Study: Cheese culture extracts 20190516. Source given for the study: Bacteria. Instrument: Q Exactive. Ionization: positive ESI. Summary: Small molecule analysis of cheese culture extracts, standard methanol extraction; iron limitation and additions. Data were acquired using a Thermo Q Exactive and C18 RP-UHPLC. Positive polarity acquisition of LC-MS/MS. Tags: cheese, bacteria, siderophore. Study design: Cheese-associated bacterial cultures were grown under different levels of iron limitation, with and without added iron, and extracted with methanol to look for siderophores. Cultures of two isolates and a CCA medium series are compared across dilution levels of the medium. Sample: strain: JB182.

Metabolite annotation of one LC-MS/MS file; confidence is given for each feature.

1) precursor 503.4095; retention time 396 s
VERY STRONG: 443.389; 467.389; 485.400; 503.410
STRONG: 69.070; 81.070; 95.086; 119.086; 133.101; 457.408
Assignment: Composition C32H55O4+; not identified further.

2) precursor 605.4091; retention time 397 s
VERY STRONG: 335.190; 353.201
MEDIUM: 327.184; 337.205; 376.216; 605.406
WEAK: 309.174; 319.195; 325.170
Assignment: Unassigned.

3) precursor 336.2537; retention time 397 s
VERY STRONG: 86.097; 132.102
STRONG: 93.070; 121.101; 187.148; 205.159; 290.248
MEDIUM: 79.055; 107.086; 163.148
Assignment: C20H34NO3+; most likely C20H33NO3 as [M+H]+. No structure assigned. Class: Carboxylic acids and derivatives.

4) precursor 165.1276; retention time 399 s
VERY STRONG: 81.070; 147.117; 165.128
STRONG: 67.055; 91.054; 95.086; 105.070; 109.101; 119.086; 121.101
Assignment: Composition C11H17O+; not identified further.

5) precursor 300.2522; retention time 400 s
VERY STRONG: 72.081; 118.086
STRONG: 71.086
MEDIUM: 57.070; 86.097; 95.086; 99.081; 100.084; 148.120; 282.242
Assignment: C17H34NO3+; most likely C17H33NO3 as [M+H]+. No structure assigned. Class: Carboxylic acids and derivatives.
Ranked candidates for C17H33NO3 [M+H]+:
- 2-(dodecanoylamino)pentanoic acid, CCCCCCCCCCCC(=O)NC(CCC)C(=O)O, p=23%
- Val-C12:0, CCCCCCCCCCCC(=O)NC(C(=O)O)C(C)C, p=13%
- other, p=64%

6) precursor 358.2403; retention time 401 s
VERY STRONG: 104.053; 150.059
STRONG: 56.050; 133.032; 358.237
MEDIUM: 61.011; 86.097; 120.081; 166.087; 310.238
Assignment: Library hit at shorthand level: FA 14:1 amide of methionine | C19H35NO3S | [M+H]+. The chain is known only by its carbons and double bonds. Class: N-acyl amide.

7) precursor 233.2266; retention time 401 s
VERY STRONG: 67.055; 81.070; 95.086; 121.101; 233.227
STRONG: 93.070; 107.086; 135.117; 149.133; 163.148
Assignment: Composition C17H29+; not identified further.

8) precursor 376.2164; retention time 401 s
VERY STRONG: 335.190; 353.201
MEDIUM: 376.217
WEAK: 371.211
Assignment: No confident match or formula.

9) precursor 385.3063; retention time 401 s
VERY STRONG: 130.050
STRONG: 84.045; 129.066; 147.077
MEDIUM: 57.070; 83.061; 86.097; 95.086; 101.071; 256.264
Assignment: [M+H]+ of Gln-C16:0 (C21H40N2O4); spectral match. CCCCCCCCCCCCCCCC(=O)NC(CCC(N)=O)C(=O)O The spectrum does not place double bonds or branches.

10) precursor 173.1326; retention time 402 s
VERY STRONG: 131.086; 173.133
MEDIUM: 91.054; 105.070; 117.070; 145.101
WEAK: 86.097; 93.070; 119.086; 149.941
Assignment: Composition C13H17+; not identified further.

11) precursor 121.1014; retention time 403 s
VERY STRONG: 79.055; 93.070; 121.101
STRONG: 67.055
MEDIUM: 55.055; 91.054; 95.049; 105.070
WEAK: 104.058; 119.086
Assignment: Composition C9H13+; not identified further. Possibly formed in the source. Possibly an in-source product of 7.

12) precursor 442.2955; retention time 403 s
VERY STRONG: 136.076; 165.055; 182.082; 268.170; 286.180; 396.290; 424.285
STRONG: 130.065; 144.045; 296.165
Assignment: Composition C27H40NO4+; not identified further. Class: Carboxylic acids and derivatives.

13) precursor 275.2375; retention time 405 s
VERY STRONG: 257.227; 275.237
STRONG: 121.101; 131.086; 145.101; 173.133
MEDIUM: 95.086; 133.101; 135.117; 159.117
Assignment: Composition C19H31O+; not identified further.

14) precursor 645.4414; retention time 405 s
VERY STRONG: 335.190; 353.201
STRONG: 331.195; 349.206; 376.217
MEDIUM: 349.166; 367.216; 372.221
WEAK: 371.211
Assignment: Not annotated.

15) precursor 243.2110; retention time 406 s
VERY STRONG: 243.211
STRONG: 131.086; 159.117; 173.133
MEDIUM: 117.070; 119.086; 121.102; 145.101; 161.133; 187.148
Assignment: Composition C18H27+; not identified further.

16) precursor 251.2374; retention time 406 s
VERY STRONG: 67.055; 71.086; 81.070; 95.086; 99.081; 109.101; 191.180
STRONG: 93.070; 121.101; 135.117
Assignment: Composition C17H31O+; not identified further.

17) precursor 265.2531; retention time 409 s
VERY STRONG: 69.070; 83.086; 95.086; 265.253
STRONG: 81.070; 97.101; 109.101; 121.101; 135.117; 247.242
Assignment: Composition C18H33O+; not identified further. Class: Fatty Acyls.

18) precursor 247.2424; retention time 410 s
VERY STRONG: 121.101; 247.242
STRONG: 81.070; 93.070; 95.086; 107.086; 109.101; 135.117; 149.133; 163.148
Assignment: Composition C18H31+; not identified further. May be an in-source fragment of 17.

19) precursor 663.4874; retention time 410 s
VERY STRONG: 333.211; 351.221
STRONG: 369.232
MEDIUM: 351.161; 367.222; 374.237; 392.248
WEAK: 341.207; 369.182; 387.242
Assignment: No confident match or formula.

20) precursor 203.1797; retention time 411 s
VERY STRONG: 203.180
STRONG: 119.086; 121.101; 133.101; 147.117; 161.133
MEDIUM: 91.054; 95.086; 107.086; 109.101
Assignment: Composition C15H23+; not identified further.

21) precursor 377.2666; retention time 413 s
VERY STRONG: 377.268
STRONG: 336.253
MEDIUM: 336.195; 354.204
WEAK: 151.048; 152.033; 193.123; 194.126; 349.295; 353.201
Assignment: Unassigned.

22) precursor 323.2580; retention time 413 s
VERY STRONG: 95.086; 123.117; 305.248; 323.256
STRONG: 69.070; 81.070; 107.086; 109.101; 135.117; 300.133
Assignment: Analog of FA 18:2;O; mass difference +26.0157, +C2H2. That gives C20H34O3 ([M+H]+). Treat the relationship as a lead only.

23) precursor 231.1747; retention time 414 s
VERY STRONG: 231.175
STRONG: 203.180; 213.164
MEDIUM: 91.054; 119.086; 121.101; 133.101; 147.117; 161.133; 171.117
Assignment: Composition C16H23O+; not identified further.

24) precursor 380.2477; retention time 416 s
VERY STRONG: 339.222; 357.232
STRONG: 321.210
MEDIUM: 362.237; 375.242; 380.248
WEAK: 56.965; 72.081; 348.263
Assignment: Unknown.

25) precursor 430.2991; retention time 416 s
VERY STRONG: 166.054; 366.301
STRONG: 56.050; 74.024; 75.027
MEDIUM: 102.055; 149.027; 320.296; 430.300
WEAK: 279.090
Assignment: C23H44NO4S+; most likely C23H43NO4S as [M+H]+. No structure assigned. Class: Carboxylic acids and derivatives.

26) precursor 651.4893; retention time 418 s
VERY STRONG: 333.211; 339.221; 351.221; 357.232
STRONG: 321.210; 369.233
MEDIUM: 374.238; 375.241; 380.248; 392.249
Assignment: Unknown.

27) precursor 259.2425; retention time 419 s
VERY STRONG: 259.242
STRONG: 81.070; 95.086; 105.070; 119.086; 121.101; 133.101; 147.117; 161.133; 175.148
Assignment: Composition C19H31+; not identified further.

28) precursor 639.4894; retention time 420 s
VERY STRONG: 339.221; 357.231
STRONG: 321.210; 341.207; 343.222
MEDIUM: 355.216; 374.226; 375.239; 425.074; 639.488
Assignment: Not annotated.

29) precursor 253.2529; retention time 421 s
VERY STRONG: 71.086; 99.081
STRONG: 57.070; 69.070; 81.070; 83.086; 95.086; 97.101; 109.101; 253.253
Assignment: Composition C17H33O+; not identified further.

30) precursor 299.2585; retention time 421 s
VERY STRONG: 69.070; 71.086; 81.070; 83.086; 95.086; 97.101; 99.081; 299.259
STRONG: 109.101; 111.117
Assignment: Composition C18H35O3+; not identified further.
